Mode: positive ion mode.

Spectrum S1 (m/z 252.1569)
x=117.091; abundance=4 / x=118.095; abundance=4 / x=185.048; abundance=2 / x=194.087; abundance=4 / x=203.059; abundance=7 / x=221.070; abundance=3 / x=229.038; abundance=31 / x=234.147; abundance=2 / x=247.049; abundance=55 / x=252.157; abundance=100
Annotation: No annotation. tR 267 s.

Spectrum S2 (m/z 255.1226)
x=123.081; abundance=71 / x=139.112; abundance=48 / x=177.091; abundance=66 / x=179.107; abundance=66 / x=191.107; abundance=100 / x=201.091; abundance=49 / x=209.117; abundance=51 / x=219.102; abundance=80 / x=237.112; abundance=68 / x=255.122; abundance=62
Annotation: Unassigned. tR 269 s.

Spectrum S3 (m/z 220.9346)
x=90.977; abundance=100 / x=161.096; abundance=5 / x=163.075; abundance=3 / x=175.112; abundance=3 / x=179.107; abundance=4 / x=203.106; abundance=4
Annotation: Not annotated. tR 292 s.

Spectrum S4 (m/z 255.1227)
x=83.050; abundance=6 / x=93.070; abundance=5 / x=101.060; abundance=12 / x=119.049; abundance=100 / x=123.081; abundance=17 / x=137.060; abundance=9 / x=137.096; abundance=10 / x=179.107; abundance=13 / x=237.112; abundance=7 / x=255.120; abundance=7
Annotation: Ion formula C13H19O5+; adduct and structure open. tR 317 s.
Assigned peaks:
- 237.112 = C13H17O4+
- 179.107 = C11H15O2+
- 137.096 = C9H13O+
- 137.060 = C8H9O2+
- 123.081 = C8H11O+
- 119.049 = C8H7O+
- 101.060 = C5H9O2+
- 93.070 = C7H9+
- 83.050 = C5H7O+

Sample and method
MS platform: Q Exactive
Sample: method: positive mode; run type: blank
Study: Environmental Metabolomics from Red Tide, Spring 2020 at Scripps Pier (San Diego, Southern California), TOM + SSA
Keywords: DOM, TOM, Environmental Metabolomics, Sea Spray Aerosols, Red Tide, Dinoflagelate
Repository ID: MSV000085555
